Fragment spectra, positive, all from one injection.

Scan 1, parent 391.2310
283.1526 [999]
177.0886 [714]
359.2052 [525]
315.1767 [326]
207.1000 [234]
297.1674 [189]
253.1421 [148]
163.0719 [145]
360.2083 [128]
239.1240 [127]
Formula C15H30N6O6, ion [M+H]+. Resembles Hexa(methoxymethyl)melamine (C(OC)N(COC)c1nc(N(COC)COC)nc(N(COC)COC)n1) but not peak for peak; possibly an isomer. Belongs to Organic nitrogen compounds / Organonitrogen compounds. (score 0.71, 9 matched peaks). It comes off at 3.7 min.

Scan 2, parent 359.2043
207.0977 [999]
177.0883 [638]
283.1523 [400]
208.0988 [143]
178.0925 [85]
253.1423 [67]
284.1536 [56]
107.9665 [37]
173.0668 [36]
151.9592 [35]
Peaks explained: 207.0977 C7H15N2O5+, 177.0883 C7H9N6+. Ion formula C14H27N6O5+; adduct and structure open. Likely class: Organonitrogen compounds. Confidence 0.97. It comes off at 4.0 min.
Possible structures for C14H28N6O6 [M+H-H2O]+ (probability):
COCN(CO)c1nc(N(COC)COC)nc(N(COC)COC)n1 (0.30)
not listed (0.70)

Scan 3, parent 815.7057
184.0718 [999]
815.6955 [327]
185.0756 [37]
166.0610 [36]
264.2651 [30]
Fragments are those of a sphingomyelin. Mass fits SM 42:1;O2, C47H95N2O6P, as [M+H]+. It comes off at 7.2 min.

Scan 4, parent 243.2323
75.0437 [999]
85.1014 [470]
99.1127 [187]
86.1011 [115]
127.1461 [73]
Fragments: 85.1014 C6H13+, 75.0437 C3H7O2+. Ion formula C15H31O2+; adduct and structure open. Confidence 1.00. It comes off at 7.9 min.
Possible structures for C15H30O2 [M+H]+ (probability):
Dodecyl propionate, CCCCCCCCCCCCOC(=O)CC (0.29)
not listed (0.71)

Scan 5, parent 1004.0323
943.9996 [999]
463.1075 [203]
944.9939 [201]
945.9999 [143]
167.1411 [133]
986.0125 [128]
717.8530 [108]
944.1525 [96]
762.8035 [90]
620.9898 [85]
Not annotated. It comes off at 3.8 min.

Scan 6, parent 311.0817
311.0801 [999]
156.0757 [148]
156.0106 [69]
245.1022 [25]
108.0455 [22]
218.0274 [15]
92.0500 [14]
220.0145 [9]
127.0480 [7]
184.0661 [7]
[M+H]+, C12H14N4O4S, COc1cc(NS(=O)(=O)c2ccc(N)cc2)nc(OC)n1, Sulfadimethoxine [level 2]. (Benzenoids / Benzene and substituted derivatives). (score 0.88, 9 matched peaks). It comes off at 3.3 min.

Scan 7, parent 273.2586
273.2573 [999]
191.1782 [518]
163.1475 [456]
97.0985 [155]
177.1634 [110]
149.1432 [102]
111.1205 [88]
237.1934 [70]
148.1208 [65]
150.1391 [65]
Ion formula C20H33+; adduct and structure open. Confidence 0.98. It comes off at 7.4 min.

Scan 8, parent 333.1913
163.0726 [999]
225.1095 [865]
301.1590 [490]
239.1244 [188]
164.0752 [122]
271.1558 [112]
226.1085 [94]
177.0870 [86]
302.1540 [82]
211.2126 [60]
C12H25N6O5+; most likely C12H24N6O5 as [M+H]+. No structure assigned. Confidence 0.94. It comes off at 3.2 min.
Possible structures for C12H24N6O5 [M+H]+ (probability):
COCN(COC)c1nc(NCO)nc(N(COC)COC)n1 (0.47)
COCNc1nc(N(CO)COC)nc(N(COC)COC)n1 (0.30)
not listed (0.23)

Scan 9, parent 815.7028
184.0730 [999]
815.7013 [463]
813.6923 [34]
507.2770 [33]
SM 42:1;O2, C47H95N2O6P, [M+H]+; sphingomyelin by its class-specific fragments. Only the total of carbons and double bonds is known. It comes off at 8.0 min.

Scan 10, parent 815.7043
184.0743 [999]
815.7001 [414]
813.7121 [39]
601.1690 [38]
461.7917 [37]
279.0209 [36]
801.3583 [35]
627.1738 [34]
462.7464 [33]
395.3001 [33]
Fragments are those of a sphingomyelin. Mass fits SM 42:1;O2, C47H95N2O6P, as [M+H]+. Sum composition; the individual chains are not resolved. It comes off at 7.0 min.

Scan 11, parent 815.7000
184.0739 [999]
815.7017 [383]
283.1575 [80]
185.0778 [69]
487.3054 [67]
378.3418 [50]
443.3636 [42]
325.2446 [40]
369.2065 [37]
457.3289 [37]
sphingomyelin; SM 42:1;O2; C47H95N2O6P; [M+H]+. Only the total of carbons and double bonds is known. It comes off at 7.1 min.

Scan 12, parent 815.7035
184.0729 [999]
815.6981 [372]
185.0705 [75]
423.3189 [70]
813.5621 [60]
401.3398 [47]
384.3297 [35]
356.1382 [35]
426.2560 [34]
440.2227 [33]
Fragment formulas: 185.0705 C11H9N2O+, 184.0729 C5H15NO4P+. Level 3: SM 42:1;O2 | C47H95N2O6P | [M+H]+. It comes off at 8.1 min.

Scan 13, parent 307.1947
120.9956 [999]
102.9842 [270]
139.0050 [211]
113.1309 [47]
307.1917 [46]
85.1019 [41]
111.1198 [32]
C15H31O4S+; most likely C15H30O4S as [M+H]+. No structure assigned. Likely class: Sulfonyls. Confidence 0.97. It comes off at 7.5 min.

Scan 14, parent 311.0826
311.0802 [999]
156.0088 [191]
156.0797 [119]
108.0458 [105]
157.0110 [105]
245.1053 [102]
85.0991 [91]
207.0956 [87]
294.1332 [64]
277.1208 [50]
Sulfadimethoxine, COc1cc(NS(=O)(=O)c2ccc(N)cc2)nc(OC)n1 or a close isomer (C12H14N4O4S, [M+H]+). Likely class: Benzene and substituted derivatives. Confidence 0.95. It comes off at 3.3 min.
Possible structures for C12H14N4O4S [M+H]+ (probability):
Sulfadimethoxine, COc1cc(NS(=O)(=O)c2ccc(N)cc2)nc(OC)n1 (0.44)
Sulfadoxine, COc1ncnc(NS(=O)(=O)c2ccc(N)cc2)c1OC (0.09)
sulphamoprine, COc1cc(OC)nc(NS(=O)(=O)c2ccc(N)cc2)n1 (0.05)
not listed (0.42)

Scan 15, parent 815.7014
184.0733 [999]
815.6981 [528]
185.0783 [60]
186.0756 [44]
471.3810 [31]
SM 42:1;O2, C47H95N2O6P, [M+H]+; sphingomyelin by its class-specific fragments. It comes off at 8.0 min.

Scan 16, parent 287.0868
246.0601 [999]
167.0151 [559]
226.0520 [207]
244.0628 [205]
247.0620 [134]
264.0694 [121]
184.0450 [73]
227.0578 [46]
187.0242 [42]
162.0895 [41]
Ion formula C12H16FN2O3S+; adduct and structure open. Another ion of the same compound would help confirm this. Confidence 0.95. It comes off at 3.6 min.

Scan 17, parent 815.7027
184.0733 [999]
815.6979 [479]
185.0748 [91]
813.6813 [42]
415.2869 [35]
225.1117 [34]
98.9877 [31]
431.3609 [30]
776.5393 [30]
[M+H]+ of SM 42:1;O2, C47H95N2O6P (rule-based lipid annotation). Only the total of carbons and double bonds is known. It comes off at 7.4 min.

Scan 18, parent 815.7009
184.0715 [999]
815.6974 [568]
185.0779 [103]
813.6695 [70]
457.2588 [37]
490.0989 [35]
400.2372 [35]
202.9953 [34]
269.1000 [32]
SM 42:1;O2, C47H95N2O6P, [M+H]+; sphingomyelin by its class-specific fragments. It comes off at 7.3 min.

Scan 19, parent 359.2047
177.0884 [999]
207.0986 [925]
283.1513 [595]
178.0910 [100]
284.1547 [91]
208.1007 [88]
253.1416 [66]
Ion formula C14H27N6O5+; adduct and structure open. Confidence 0.97. It comes off at 3.9 min.
Possible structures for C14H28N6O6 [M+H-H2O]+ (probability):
COCN(CO)c1nc(N(COC)COC)nc(N(COC)COC)n1 (0.30)
not listed (0.70)

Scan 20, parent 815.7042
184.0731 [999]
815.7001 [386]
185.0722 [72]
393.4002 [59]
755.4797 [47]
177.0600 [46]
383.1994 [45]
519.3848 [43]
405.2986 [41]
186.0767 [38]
Level 3: SM 42:1;O2 | C47H95N2O6P | [M+H]+. Only the total of carbons and double bonds is known. It comes off at 7.0 min.

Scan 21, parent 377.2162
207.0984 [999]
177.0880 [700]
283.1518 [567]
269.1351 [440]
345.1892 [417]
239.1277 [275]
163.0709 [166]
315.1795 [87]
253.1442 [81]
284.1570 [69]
Level 3: C14H28N6O6 | [M+H]+ | COCN(CO)c1nc(N(COC)COC)nc(N(COC)COC)n1 or isomer. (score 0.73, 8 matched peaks). It comes off at 3.5 min.

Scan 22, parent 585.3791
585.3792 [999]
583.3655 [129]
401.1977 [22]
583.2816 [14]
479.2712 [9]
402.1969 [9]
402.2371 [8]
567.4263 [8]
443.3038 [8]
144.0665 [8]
No annotation. It comes off at 8.1 min.

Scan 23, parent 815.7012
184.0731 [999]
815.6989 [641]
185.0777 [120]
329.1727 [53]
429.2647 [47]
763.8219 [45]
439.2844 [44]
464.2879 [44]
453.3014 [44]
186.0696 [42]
Level 3: SM 42:1;O2 | C47H95N2O6P | [M+H]+. It comes off at 7.2 min.

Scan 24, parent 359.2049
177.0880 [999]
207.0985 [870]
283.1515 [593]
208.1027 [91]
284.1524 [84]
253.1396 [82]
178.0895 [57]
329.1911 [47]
Ion formula C14H27N6O5+; adduct and structure open. Likely class: Organonitrogen compounds. Confidence 0.97. It comes off at 3.9 min.
Possible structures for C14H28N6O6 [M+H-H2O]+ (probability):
COCN(CO)c1nc(N(COC)COC)nc(N(COC)COC)n1 (0.30)
not listed (0.70)

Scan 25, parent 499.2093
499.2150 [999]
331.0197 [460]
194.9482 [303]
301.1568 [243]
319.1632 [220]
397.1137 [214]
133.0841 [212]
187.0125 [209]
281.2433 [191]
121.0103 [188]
Not annotated. It comes off at 6.2 min.

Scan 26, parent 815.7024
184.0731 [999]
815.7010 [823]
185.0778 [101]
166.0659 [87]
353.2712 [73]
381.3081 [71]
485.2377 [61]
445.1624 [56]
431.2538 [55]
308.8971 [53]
Main product ions: 184.0731 C5H15NO4P+, 166.0659 C12H8N+. SM 42:1;O2, C47H95N2O6P, [M+H]+; sphingomyelin by its class-specific fragments. It comes off at 7.2 min.

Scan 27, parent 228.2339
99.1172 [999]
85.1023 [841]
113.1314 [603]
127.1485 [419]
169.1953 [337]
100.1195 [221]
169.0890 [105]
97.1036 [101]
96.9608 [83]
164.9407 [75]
Main product ions: 169.1953 C12H25+, 127.1485 C9H19+, 113.1314 C8H17+, 99.1172 C7H15+. Ion formula C14H30NO+; adduct and structure open. Confidence 1.00. It comes off at 6.5 min.

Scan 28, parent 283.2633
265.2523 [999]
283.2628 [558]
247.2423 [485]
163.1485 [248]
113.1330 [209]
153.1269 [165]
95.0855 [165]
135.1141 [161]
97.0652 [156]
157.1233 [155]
Peaks explained: 265.2523 C18H33O+, 247.2423 C18H31+, 153.1269 C10H17O+, 113.1330 C8H17+. Ion formula C18H35O2+; adduct and structure open. Confidence 1.00. It comes off at 7.6 min.

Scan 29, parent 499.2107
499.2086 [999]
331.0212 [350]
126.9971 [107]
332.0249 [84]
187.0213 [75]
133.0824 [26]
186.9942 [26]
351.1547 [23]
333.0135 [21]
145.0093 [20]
Unassigned. It comes off at 6.2 min.

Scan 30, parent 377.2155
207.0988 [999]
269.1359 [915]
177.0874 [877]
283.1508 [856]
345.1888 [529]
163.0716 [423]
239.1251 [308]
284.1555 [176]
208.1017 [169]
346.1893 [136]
Peaks explained: 283.1508 C11H19N6O3+, 239.1251 C8H19N2O6+. C14H28N6O6, [M+H]+: COCN(CO)c1nc(N(COC)COC)nc(N(COC)COC)n1 or an isomer (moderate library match). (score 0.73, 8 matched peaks). It comes off at 3.5 min.

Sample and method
Organism: Homo sapiens
Instrument: maXis
Study design: Saliva from children with severe dental caries and caries-free children was profiled by untargeted LC-MS/MS to check whether small-molecule profiles differ with oral health status. The results were compared with biosynthetic gene clusters predicted from oral metagenomes.
Run details: extract: methanol-water (4:1); method: C18 reverse phase, ESI positive, maXis; material: saliva; clinical group: healthy, caries free; dentition stage: Mixed
Project: Children Saliva
